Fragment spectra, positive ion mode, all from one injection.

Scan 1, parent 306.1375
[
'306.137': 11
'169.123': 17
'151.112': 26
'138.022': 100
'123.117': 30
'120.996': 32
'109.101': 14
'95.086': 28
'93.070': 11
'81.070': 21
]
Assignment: Composition C13H24NO5S+; not identified further. Elutes at 3.9 min.
Peaks: m/z 81.070 C6H9+ | m/z 93.070 C7H9+ | m/z 95.086 C7H11+ | m/z 109.101 C8H13+ (C5H11NO5S lost) | m/z 120.996 C3H5O3S+ (C10H19NO2 lost) | m/z 123.117 C9H15+ (C4H9NO5S lost) | m/z 138.022 C3H8NO3S+ (C10H16O2 lost) | m/z 151.112 C10H15O+ (C3H9NO4S lost) | m/z 169.123 C10H17O2+ (C3H7NO3S lost) | m/z 306.137 C13H24NO5S+ precursor

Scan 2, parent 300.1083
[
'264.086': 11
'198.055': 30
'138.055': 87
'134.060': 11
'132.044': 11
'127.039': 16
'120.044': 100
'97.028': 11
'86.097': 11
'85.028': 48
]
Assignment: Composition C13H18NO7+; not identified further. Elutes at 3.6 min.
Peaks: m/z 85.028 C4H5O2+ | m/z 86.097 C5H12N+ | m/z 97.028 C5H5O2+ | m/z 120.044 C7H6NO+ (C6H12O6 lost) | m/z 127.039 C6H7O3+ (C7H11NO4 lost) | m/z 132.044 C8H6NO+ (C5H12O6 lost) | m/z 134.060 C8H8NO+ (C5H10O6 lost) | m/z 138.055 C7H8NO2+ (C6H10O5 lost) | m/z 198.055 C12H8NO2+ (CH10O5 lost) | m/z 264.086 C13H14NO5+ (2 H2O lost)

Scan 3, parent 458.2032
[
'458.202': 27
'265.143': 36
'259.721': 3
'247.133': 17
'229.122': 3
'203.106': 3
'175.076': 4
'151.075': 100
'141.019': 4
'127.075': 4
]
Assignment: C21H32NO10+; most likely C21H28O10 as [M+NH4]+. No structure assigned. Elutes at 4.6 min.
Peaks: m/z 151.075 C9H11O2+ | m/z 175.076 C11H11O2+ | m/z 247.133 C15H19O3+ | m/z 265.143 C15H21O4+ (C6H11NO6 lost) | m/z 458.202 C21H32NO10+ precursor
Chance of each structure for C21H28O10 [M+NH4]+: gamma-CEHC glucuronide, Cc1c(OC2OC(C(=O)O)C(O)C(O)C2O)cc2c(c1C)OC(C)(CCC(=O)O)CC2: 0.45 | something else: 0.55

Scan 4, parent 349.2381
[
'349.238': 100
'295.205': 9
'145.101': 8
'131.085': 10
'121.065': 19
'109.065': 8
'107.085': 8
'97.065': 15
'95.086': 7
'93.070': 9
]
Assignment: Composition C21H33O4+; not identified further. Class: Steroids and steroid derivatives. Elutes at 5.1 min.
Peaks: m/z 93.070 C7H9+ | m/z 95.086 C7H11+ | m/z 97.065 C6H9O+ | m/z 107.085 C8H11+ | m/z 109.065 C7H9O+ | m/z 121.065 C8H9O+ | m/z 131.085 C10H11+ | m/z 145.101 C11H13+ | m/z 295.205 C21H27O+ (3 H2O lost) | m/z 349.238 C21H33O4+ precursor

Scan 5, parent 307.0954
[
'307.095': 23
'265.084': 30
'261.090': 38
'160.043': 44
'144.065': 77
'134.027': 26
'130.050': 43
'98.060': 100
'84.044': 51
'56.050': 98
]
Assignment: C11H19N2O6S+; most likely C11H18N2O6S as [M+H]+. No structure assigned. Class: Carboxylic acids and derivatives. Elutes at 1.7 min.
Peaks: m/z 56.050 C3H6N+ | m/z 84.044 C4H6NO+ | m/z 98.060 C5H8NO+ | m/z 130.050 C5H8NO3+ (C6H11NO3S lost) | m/z 134.027 C4H8NO2S+ (C7H11NO4 lost) | m/z 144.065 C6H10NO3+ (C5H9NO3S lost) | m/z 160.043 C6H10NO2S+ (C5H9NO4 lost) | m/z 261.090 C10H17N2O4S+ (CH2O2 lost) | m/z 265.084 C9H17N2O5S+ (C2H2O lost) | m/z 307.095 C11H19N2O6S+ precursor
Chance of each structure for C11H18N2O6S [M+H]+: CC(=O)NC(CCSCC(NC(C)=O)C(=O)O)C(=O)O (in silico): 0.22 | something else: 0.78

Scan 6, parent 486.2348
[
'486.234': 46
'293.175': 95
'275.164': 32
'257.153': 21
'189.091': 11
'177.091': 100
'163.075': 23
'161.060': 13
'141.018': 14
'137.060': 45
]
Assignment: C23H36NO10+; most likely C23H32O10 as [M+NH4]+. No structure assigned. Elutes at 5.2 min.
Peaks: m/z 137.060 C8H9O2+ | m/z 141.018 C6H5O4+ | m/z 161.060 C10H9O2+ | m/z 163.075 C10H11O2+ | m/z 177.091 C11H13O2+ | m/z 189.091 C12H13O2+ | m/z 257.153 C17H21O2+ | m/z 275.164 C17H23O3+ | m/z 293.175 C17H25O4+ (C6H11NO6 lost) | m/z 486.234 C23H36NO10+ precursor

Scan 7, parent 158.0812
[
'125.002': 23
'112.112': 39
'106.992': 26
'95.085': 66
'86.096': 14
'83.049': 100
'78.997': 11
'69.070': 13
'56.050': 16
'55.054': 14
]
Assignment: Composition C7H12NO3+; not identified further. Elutes at 3.2 min.
Peaks: m/z 55.054 C4H7+ (C3H5NO3 lost) | m/z 56.050 C3H6N+ (C4H6O3 lost) | m/z 69.070 C5H9+ (C2H3NO3 lost) | m/z 83.049 C5H7O+ (C2H5NO2 lost) | m/z 86.096 C5H12N+ (C2O3 lost)

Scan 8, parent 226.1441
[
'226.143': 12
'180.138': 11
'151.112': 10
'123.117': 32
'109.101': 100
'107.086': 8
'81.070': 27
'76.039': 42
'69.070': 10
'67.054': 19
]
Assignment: Composition C12H20NO3+; not identified further. Elutes at 4.2 min.
Peaks: m/z 67.054 C5H7+ (C7H13NO3 lost) | m/z 69.070 C5H9+ (C7H11NO3 lost) | m/z 76.039 C2H6NO2+ (C10H14O lost) | m/z 81.070 C6H9+ (C6H11NO3 lost) | m/z 107.086 C8H11+ (C4H9NO3 lost) | m/z 109.101 C8H13+ (C4H7NO3 lost) | m/z 123.117 C9H15+ (C3H5NO3 lost) | m/z 151.112 C10H15O+ (C2H5NO2 lost) | m/z 180.138 C11H18NO+ (CH2O2 lost) | m/z 226.143 C12H20NO3+ precursor

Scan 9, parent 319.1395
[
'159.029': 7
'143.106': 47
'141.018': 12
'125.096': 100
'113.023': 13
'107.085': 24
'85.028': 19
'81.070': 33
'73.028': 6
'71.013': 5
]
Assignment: Composition C14H23O8+; not identified further. Elutes at 4.1 min.
Peaks: m/z 71.013 C3H3O2+ | m/z 73.028 C3H5O2+ | m/z 81.070 C6H9+ | m/z 85.028 C4H5O2+ | m/z 107.085 C8H11+ | m/z 113.023 C5H5O3+ | m/z 125.096 C8H13O+ (C6H10O7 lost) | m/z 141.018 C6H5O4+ (C8H18O4 lost) | m/z 143.106 C8H15O2+ (C6H8O6 lost) | m/z 159.029 C6H7O5+ (C8H16O3 lost)

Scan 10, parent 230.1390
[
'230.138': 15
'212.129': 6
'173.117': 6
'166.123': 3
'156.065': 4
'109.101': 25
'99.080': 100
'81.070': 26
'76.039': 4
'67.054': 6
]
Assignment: Composition C11H20NO4+; not identified further. Class: Carboxylic acids and derivatives. Elutes at 4.3 min.
Peaks: m/z 67.054 C5H7+ (C6H13NO4 lost) | m/z 76.039 C2H6NO2+ (C9H14O2 lost) | m/z 81.070 C6H9+ (C5H11NO4 lost) | m/z 99.080 C6H11O+ (C5H9NO3 lost) | m/z 109.101 C8H13+ (C3H7NO4 lost) | m/z 156.065 C7H10NO3+ (C4H10O lost) | m/z 173.117 C9H17O3+ (C2H3NO lost) | m/z 212.129 C11H18NO3+ (H2O lost) | m/z 230.138 C11H20NO4+ precursor

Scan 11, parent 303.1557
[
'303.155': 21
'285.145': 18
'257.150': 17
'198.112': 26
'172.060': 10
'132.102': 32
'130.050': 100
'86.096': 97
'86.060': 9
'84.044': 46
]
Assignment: C13H23N2O6+; most likely C13H22N2O6 as [M+H]+. No structure assigned. Class: Carboxylic acids and derivatives. Elutes at 3.9 min.
Peaks: m/z 84.044 C4H6NO+ | m/z 86.060 C4H8NO+ | m/z 86.096 C5H12N+ | m/z 130.050 C5H8NO3+ (C8H15NO3 lost) | m/z 132.102 C6H14NO2+ (C7H9NO4 lost) | m/z 172.060 C7H10NO4+ (C6H13NO2 lost) | m/z 198.112 C10H16NO3+ (C3H7NO3 lost) | m/z 257.150 C12H21N2O4+ (CH2O2 lost) | m/z 285.145 C13H21N2O5+ (H2O lost) | m/z 303.155 C13H23N2O6+ precursor
Chance of each structure for C13H22N2O6 [M+H]+: CC(=O)NC(CCC(=O)NC(CC(C)C)C(=O)O)C(=O)O (in silico): 0.19 | something else: 0.81

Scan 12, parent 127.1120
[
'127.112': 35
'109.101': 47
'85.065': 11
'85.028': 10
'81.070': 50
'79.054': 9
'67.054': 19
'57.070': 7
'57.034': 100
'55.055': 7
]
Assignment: Composition C8H15O+; not identified further. Elutes at 3.8 min.
Peaks: m/z 55.055 C4H7+ (C4H8O lost) | m/z 57.034 C3H5O+ (C5H10 lost) | m/z 57.070 C4H9+ (C4H6O lost) | m/z 67.054 C5H7+ (C3H8O lost) | m/z 79.054 C6H7+ (C2H8O lost) | m/z 81.070 C6H9+ (C2H6O lost) | m/z 85.065 C5H9O+ (C3H6 lost) | m/z 109.101 C8H13+ (H2O lost) | m/z 127.112 C8H15O+ precursor

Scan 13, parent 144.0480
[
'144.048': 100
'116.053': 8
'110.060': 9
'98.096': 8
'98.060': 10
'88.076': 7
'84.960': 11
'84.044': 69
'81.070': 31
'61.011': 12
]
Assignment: Composition C6H10NOS+; not identified further. Elutes at 3.5 min.
Peaks: m/z 61.011 C2H5S+ (C4H5NO lost) | m/z 81.070 C6H9+ (HNOS lost) | m/z 84.044 C4H6NO+ (C2H4S lost) | m/z 98.060 C5H8NO+ (CH2S lost) | m/z 110.060 C6H8NO+ (H2S lost) | m/z 116.053 C5H10NS+ (CO lost) | m/z 144.048 C6H10NOS+ precursor
Chance of each structure for C6H11NO2S [M+H-H2O]+: 3-(1,3-thiazolidin-2-yl)propanoic acid, O=C(O)CCC1NCCS1: 0.23 | O=C(O)C=CCNCCS (in silico): 0.13 | something else: 0.64

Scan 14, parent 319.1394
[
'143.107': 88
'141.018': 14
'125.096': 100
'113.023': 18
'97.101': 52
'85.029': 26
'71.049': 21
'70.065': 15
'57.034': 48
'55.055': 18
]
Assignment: The ion is best explained as C14H23O8+. Elutes at 3.4 min.
Peaks: m/z 55.055 C4H7+ | m/z 57.034 C3H5O+ | m/z 71.049 C4H7O+ | m/z 85.029 C4H5O2+ | m/z 97.101 C7H13+ | m/z 113.023 C5H5O3+ | m/z 125.096 C8H13O+ (C6H10O7 lost) | m/z 141.018 C6H5O4+ (C8H18O4 lost) | m/z 143.107 C8H15O2+ (C6H8O6 lost)

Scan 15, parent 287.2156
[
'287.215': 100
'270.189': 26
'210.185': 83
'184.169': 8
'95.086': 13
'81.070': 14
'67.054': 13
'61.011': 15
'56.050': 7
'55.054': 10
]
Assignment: Composition C15H31N2OS+; not identified further. Elutes at 4.8 min.
Peaks: m/z 55.054 C4H7+ | m/z 56.050 C3H6N+ | m/z 61.011 C2H5S+ | m/z 67.054 C5H7+ | m/z 81.070 C6H9+ | m/z 95.086 C7H11+ (C8H20N2OS lost) | m/z 184.169 C11H22NO+ (C4H9NS lost) | m/z 210.185 C13H24NO+ (C2H7NS lost) | m/z 270.189 C15H28NOS+ (NH3 lost) | m/z 287.215 C15H31N2OS+ precursor

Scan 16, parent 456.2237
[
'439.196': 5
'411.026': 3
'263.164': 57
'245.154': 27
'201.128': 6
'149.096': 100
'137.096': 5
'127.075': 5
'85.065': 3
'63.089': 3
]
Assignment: C22H34NO9+; most likely C22H30O9 as [M+NH4]+. No structure assigned. Elutes at 5.0 min.
Peaks: m/z 127.075 C7H11O2+ | m/z 137.096 C9H13O+ | m/z 149.096 C10H13O+ | m/z 201.128 C14H17O+ | m/z 245.154 C16H21O2+ | m/z 263.164 C16H23O3+ (C6H11NO6 lost) | m/z 439.196 C22H31O9+ (NH3 lost)

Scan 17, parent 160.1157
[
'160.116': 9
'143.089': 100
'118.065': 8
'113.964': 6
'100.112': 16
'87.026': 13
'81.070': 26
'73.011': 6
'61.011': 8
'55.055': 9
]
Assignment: C8H18NS+; most likely C8H17NS as [M+H]+. No structure assigned. Elutes at 4.3 min.
Peaks: m/z 55.055 C4H7+ (C4H11NS lost) | m/z 61.011 C2H5S+ (C6H13N lost) | m/z 73.011 C3H5S+ (C5H13N lost) | m/z 81.070 C6H9+ (C2H9NS lost) | m/z 87.026 C4H7S+ (C4H11N lost) | m/z 100.112 C6H14N+ (C2H4S lost) | m/z 143.089 C8H15S+ (NH3 lost) | m/z 160.116 C8H18NS+ precursor
Chance of each structure for C8H17NS [M+H]+: 2-Pentylthiazolidine, CCCCCC1NCCS1: 0.21 | something else: 0.79

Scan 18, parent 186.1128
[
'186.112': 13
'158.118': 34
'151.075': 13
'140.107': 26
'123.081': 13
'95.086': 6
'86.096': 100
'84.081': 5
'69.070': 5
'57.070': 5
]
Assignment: Composition C9H16NO3+; not identified further. Elutes at 4.1 min.
Peaks: m/z 57.070 C4H9+ (C5H7NO3 lost) | m/z 69.070 C5H9+ (C4H7NO3 lost) | m/z 84.081 C5H10N+ (C4H6O3 lost) | m/z 86.096 C5H12N+ (C4H4O3 lost) | m/z 95.086 C7H11+ (C2H5NO3 lost) | m/z 123.081 C8H11O+ (CH5NO2 lost) | m/z 140.107 C8H14NO+ (CH2O2 lost) | m/z 151.075 C9H11O2+ (H2O + NH3 lost) | m/z 158.118 C8H16NO2+ (CO lost) | m/z 186.112 C9H16NO3+ precursor

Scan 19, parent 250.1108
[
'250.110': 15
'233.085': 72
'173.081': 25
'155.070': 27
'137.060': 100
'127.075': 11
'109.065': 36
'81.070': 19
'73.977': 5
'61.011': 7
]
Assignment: C10H20NO4S+; most likely C10H16O4S as [M+NH4]+. No structure assigned. Elutes at 3.1 min.
Peaks: m/z 61.011 C2H5S+ (C8H15NO4 lost) | m/z 81.070 C6H9+ (C4H11NO4S lost) | m/z 109.065 C7H9O+ (C3H11NO3S lost) | m/z 127.075 C7H11O2+ (C3H9NO2S lost) | m/z 137.060 C8H9O2+ (C2H11NO2S lost) | m/z 155.070 C8H11O3+ (C2H9NOS lost) | m/z 173.081 C8H13O4+ (C2H7NS lost) | m/z 233.085 C10H17O4S+ (NH3 lost) | m/z 250.110 C10H20NO4S+ precursor

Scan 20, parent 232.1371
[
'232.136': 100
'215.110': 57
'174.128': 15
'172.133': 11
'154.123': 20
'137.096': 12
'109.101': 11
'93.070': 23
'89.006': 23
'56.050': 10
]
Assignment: Tentative composition C11H22NO2S+. Elutes at 4.0 min.
Peaks: m/z 56.050 C3H6N+ (C8H16O2S lost) | m/z 89.006 C3H5OS+ (C8H17NO lost) | m/z 93.070 C7H9+ (C4H13NO2S lost) | m/z 109.101 C8H13+ (C3H9NO2S lost) | m/z 137.096 C9H13O+ (C2H9NOS lost) | m/z 154.123 C9H16NO+ (C2H6OS lost) | m/z 172.133 C9H18NO2+ (C2H4S lost) | m/z 215.110 C11H19O2S+ (NH3 lost) | m/z 232.136 C11H22NO2S+ precursor
Chance of each structure for C11H21NO2S [M+H]+: 2-(oxan-4-yl)-1-(1,4-oxathian-2-yl)ethanamine, NC(CC1CCOCC1)C1CSCCO1: 0.31 | something else: 0.69

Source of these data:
Organism: Mus musculus
MS platform: Q Exactive
Study: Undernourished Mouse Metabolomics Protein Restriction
